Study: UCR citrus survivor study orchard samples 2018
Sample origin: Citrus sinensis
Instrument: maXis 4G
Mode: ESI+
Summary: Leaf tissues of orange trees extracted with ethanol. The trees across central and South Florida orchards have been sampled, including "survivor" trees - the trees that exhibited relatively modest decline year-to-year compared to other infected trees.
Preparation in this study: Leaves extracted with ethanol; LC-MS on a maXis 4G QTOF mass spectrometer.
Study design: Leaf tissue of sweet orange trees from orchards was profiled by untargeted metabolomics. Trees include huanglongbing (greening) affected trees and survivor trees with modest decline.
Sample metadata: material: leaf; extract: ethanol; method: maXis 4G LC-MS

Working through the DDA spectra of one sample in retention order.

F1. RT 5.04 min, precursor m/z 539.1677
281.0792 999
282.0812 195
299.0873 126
The ion is C30H28NaO8+. Estimated probability 0.99.
Peaks: 281.0792 = C15H14NaO4+

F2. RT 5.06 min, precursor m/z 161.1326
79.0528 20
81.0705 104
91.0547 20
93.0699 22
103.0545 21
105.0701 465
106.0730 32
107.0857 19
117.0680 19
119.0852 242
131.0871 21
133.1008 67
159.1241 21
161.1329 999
The ion is C12H17+. Estimated probability 1.00.
Peaks: 161.1329 = precursor; 133.1008 = C10H13+ (C2H4 lost); 119.0852 = C9H11+ (C3H6 lost); 107.0857 = C8H11+ (C4H6 lost); 105.0701 = C8H9+ (C4H8 lost); 103.0545 = C8H7+ (C4H10 lost); 93.0699 = C7H9+ (C5H8 lost); 91.0547 = C7H7+ (C5H10 lost); 81.0705 = C6H9+ (C6H8 lost)
Candidates for C12H18O [M+H-H2O]+, with the chance of each: 1-ethenyl-2-methyl-5-prop-1-en-2-ylcyclohex-2-en-1-ol, C=CC1(O)CC(C(=C)C)CC=C1C 6%; CC1(C)C2CC=C(C3(O)CC3)C1C2 6%; 3-(6,6-dimethyl-2-bicyclo[3.1.1]hept-2-enyl)prop-2-en-1-ol, CC1(C)C2CC=C(C=CCO)C1C2 4%; 4,7-dimethyl-2,3,4,4a,5,6-hexahydronaphthalen-2-ol, CC1=CC2=CC(O)CC(C)C2CC1 3%; other 81%

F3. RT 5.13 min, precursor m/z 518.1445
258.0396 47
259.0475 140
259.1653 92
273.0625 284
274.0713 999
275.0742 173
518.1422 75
The ion is C28H24NO9+. Likely class: Quinolines and derivatives. Estimated probability 0.98.
Peaks: 518.1422 = precursor; 274.0713 = C14H12NO5+; 273.0625 = C14H11NO5+•; 259.0475 = C13H9NO5+•; 258.0396 = C13H8NO5+

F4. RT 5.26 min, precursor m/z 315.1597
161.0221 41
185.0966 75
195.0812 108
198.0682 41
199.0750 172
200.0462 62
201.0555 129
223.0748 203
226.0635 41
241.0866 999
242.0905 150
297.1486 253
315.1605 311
The ion is C19H23O4+. Estimated probability 1.00.
Peaks: 315.1605 = precursor; 297.1486 = C19H21O3+ (H2O lost); 241.0866 = C15H13O3+ (C4H10O lost); 201.0555 = C12H9O3+ (C7H14O lost); 199.0750 = C13H11O2+ (C6H12O2 lost); 195.0812 = C14H11O+ (C5H12O3 lost); 185.0966 = C13H13O+ (C6H10O3 lost)

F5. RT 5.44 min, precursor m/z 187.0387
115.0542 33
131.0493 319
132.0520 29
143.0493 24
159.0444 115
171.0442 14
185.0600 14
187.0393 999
C11H7O3+; most likely C11H6O3 as [M+H]+. No structure assigned. Likely class: Coumarins and derivatives. Estimated probability 0.96.
Peaks: 187.0393 = precursor; 159.0444 = C10H7O2+ (CO lost); 143.0493 = C10H7O+ (CO2 lost); 131.0493 = C9H7O+ (C2O2 lost); 115.0542 = C9H7+ (C2O3 lost)

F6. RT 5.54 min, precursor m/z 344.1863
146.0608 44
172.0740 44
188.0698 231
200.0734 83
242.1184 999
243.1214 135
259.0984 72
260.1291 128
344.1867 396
The ion is C20H26NO4+. Likely class: Quinolines and derivatives. Estimated probability 1.00.
Peaks: 344.1867 = precursor; 260.1291 = C15H18NO3+ (C5H8O lost); 242.1184 = C15H16NO2+ (C5H10O2 lost); 146.0608 = C9H8NO+ (C11H18O3 lost)

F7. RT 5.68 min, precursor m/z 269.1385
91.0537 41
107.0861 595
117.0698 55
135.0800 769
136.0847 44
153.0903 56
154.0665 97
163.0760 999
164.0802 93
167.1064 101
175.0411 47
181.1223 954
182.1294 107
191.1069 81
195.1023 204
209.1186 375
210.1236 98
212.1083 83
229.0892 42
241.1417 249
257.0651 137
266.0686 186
The ion is C14H21O5+. Estimated probability 1.00.
Peaks: 195.1023 = C11H15O3+ (C3H6O2 lost); 191.1069 = C12H15O2+ (C2H6O3 lost); 181.1223 = C11H17O2+ (C3H4O3 lost); 167.1064 = C10H15O2+ (C4H6O3 lost); 163.0760 = C10H11O2+ (C4H10O3 lost); 153.0903 = C9H13O2+ (C5H8O3 lost); 135.0800 = C9H11O+ (C5H10O4 lost); 117.0698 = C9H9+ (C5H12O5 lost); 107.0861 = C8H11+ (C6H10O5 lost); 91.0537 = C7H7+ (C7H14O5 lost)

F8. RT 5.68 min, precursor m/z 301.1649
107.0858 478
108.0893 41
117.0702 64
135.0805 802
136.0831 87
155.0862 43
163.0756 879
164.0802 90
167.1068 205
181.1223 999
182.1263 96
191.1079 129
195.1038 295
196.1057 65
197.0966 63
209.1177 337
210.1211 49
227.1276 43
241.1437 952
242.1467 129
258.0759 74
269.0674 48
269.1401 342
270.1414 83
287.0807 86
C15H25O6+; most likely C15H24O6 as [M+H]+. No structure assigned. Estimated probability 0.97.
Peaks: 241.1437 = C13H21O4+ (C2H4O2 lost); 227.1276 = C12H19O4+ (C3H6O2 lost); 209.1177 = C12H17O3+ (C3H8O3 lost); 197.0966 = C14H13O+ (CH12O5 lost); 191.1079 = C12H15O2+ (C3H10O4 lost); 181.1223 = C11H17O2+ (C4H8O4 lost); 167.1068 = C10H15O2+ (C5H10O4 lost); 163.0756 = C10H11O2+ (C5H14O4 lost); 155.0862 = C12H11+ (C3H14O6 lost); 135.0805 = C9H11O+ (C6H14O5 lost); 117.0702 = C9H9+ (C6H16O6 lost); 107.0858 = C8H11+ (C7H14O6 lost)

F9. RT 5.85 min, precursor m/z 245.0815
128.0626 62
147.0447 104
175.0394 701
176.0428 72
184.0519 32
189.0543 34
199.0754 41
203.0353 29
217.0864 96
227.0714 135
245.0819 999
The ion is C14H13O4+. May be an in-source fragment. Estimated probability 1.00.
Peaks: 245.0819 = precursor; 227.0714 = C14H11O3+ (H2O lost); 217.0864 = C13H13O3+ (CO lost); 199.0754 = C13H11O2+ (CH2O2 lost); 189.0543 = C11H9O3+ (C3H4O lost); 175.0394 = C10H7O3+ (C4H6O lost); 147.0447 = C9H7O2+ (C5H6O2 lost)

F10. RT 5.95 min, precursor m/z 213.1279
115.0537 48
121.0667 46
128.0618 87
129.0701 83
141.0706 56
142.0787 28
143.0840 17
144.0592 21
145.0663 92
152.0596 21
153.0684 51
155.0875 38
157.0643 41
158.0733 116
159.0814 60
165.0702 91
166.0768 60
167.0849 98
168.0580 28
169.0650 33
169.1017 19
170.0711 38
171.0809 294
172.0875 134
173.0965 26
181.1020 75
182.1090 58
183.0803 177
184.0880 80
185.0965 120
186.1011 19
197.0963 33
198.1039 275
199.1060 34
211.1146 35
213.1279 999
The ion is C15H17O+. Estimated probability 1.00.
Peaks: 213.1279 = precursor; 198.1039 = C14H14O+•; 197.0963 = C14H13O+ (CH4 lost); 185.0965 = C13H13O+ (C2H4 lost); 184.0880 = C13H12O+•; 183.0803 = C13H11O+ (C2H6 lost); 182.1090 = C14H14+•; 181.1020 = C14H13+ (CH4O lost); 173.0965 = C12H13O+ (C3H4 lost); 171.0809 = C12H11O+ (C3H6 lost); 169.1017 = C13H13+ (C2H4O lost); 169.0650 = C12H9O+ (C3H8 lost); 167.0849 = C13H11+ (C2H6O lost); 165.0702 = C13H9+ (C2H8O lost); 159.0814 = C11H11O+ (C4H6 lost); 158.0733 = C11H10O+•; 157.0643 = C11H9O+ (C4H8 lost); 141.0706 = C11H9+ (C4H8O lost); 129.0701 = C10H9+ (C5H8O lost); 128.0618 = C10H8+•; 115.0537 = C9H7+ (C6H10O lost)

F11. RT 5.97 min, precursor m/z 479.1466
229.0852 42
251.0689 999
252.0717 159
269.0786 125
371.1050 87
The ion is C28H24NaO6+. Estimated probability 0.99.
Peaks: 371.1050 = C25H16NaO2+ (C3H8O4 lost); 269.0786 = C14H14NaO4+; 251.0689 = C14H12NaO3+

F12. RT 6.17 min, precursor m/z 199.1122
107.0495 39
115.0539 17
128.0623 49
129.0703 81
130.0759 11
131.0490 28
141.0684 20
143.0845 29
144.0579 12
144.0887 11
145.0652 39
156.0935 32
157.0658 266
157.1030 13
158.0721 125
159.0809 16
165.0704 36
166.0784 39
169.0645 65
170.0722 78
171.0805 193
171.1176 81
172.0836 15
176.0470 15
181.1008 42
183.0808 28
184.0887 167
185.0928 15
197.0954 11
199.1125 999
The ion is C14H15O+. Estimated probability 1.00.
Peaks: 199.1125 = precursor; 184.0887 = C13H12O+•; 183.0808 = C13H11O+ (CH4 lost); 181.1008 = C14H13+ (H2O lost); 171.1176 = C13H15+ (CO lost); 171.0805 = C12H11O+ (C2H4 lost); 170.0722 = C12H10O+•; 169.0645 = C12H9O+ (C2H6 lost); 166.0784 = C13H10+•; 165.0704 = C13H9+ (CH6O lost); 159.0809 = C11H11O+ (C3H4 lost); 157.0658 = C11H9O+ (C3H6 lost); 156.0935 = C12H12+•; 145.0652 = C10H9O+ (C4H6 lost); 131.0490 = C9H7O+ (C5H8 lost); 129.0703 = C10H9+ (C4H6O lost); 128.0623 = C10H8+•; 115.0539 = C9H7+ (C5H8O lost); 107.0495 = C7H7O+ (C7H8 lost)

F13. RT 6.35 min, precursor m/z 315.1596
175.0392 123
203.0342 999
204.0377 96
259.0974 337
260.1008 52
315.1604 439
C19H23O4+; most likely C19H22O4 as [M+H]+. No structure assigned. Estimated probability 0.97.
Peaks: 315.1604 = precursor; 259.0974 = C15H15O4+ (C4H8 lost); 203.0342 = C11H7O4+ (C8H16 lost); 175.0392 = C10H7O3+ (C9H16O lost)
Candidates for C19H22O4 [M+H]+, with the chance of each: Eriosemation, CC(C)=CCc1c(O)c(CC=C(C)C)c2occc(=O)c2c1O 23%; other 77%

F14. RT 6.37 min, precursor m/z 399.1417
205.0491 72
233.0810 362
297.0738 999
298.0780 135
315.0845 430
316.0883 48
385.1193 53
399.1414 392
C20H24NaO7+; most likely C20H24O7 as [M+Na]+. No structure assigned. Estimated probability 0.98.
Peaks: 399.1414 = precursor; 315.0845 = C15H16NaO6+ (C5H8O lost); 297.0738 = C15H14NaO5+ (C5H10O2 lost); 233.0810 = C13H13O4+ (C7H11NaO3 lost); 205.0491 = C11H9O4+ (C9H15NaO3 lost)

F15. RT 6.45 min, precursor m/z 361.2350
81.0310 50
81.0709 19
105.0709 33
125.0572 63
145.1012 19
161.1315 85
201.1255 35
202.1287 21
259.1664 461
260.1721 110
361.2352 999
C20H34NaO4+; most likely C20H34O4 as [M+Na]+. No structure assigned. Estimated probability 0.95.
Peaks: 361.2352 = precursor; 259.1664 = C15H24NaO2+ (C5H10O2 lost); 201.1255 = C12H18NaO+ (C8H16O3 lost); 145.1012 = C11H13+; 125.0572 = C5H10NaO2+; 105.0709 = C8H9+; 81.0709 = C6H9+; 81.0310 = C3H6NaO+

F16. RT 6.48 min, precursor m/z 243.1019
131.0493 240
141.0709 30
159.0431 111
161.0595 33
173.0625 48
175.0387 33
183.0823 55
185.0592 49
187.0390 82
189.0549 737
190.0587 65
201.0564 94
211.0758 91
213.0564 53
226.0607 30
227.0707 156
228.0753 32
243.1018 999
The ion is C15H15O3+. Estimated probability 1.00.
Peaks: 243.1018 = precursor; 227.0707 = C14H11O3+ (CH4 lost); 211.0758 = C14H11O2+ (CH4O lost); 189.0549 = C11H9O3+ (C4H6 lost); 187.0390 = C11H7O3+ (C4H8 lost); 185.0592 = C12H9O2+ (C3H6O lost); 175.0387 = C10H7O3+ (C5H8 lost); 161.0595 = C10H9O2+ (C5H6O lost); 141.0709 = C11H9+ (C4H6O3 lost); 131.0493 = C9H7O+ (C6H8O2 lost)

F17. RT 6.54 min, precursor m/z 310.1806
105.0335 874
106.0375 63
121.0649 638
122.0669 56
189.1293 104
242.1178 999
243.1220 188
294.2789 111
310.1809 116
The ion is C20H24NO2+. Estimated probability 1.00.
Peaks: 310.1809 = precursor; 242.1178 = C15H16NO2+ (C5H8 lost); 121.0649 = C8H9O+ (C12H15NO lost); 105.0335 = C7H5O+

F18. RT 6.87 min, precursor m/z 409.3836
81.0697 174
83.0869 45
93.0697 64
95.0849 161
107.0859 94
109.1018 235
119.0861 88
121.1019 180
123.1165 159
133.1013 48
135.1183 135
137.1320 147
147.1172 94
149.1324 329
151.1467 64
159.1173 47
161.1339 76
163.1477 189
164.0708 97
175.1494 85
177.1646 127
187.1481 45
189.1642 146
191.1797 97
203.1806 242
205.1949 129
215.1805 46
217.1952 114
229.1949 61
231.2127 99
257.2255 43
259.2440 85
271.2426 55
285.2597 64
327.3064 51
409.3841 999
The ion is C30H49+. Estimated probability 1.00.
Peaks: 409.3841 = precursor; 327.3064 = C24H39+ (C6H10 lost); 271.2426 = C20H31+ (C10H18 lost); 229.1949 = C17H25+ (C13H24 lost); 217.1952 = C16H25+ (C14H24 lost); 215.1805 = C16H23+ (C14H26 lost); 205.1949 = C15H25+; 203.1806 = C15H23+; 191.1797 = C14H23+; 189.1642 = C14H21+; 187.1481 = C14H19+; 177.1646 = C13H21+; 163.1477 = C12H19+; 159.1173 = C12H15+; 149.1324 = C11H17+; 147.1172 = C11H15+; 137.1320 = C10H17+; 133.1013 = C10H13+; 123.1165 = C9H15+; 121.1019 = C9H13+; 119.0861 = C9H11+; 109.1018 = C8H13+; 107.0859 = C8H11+; 95.0849 = C7H11+; 93.0697 = C7H9+; 81.0697 = C6H9+
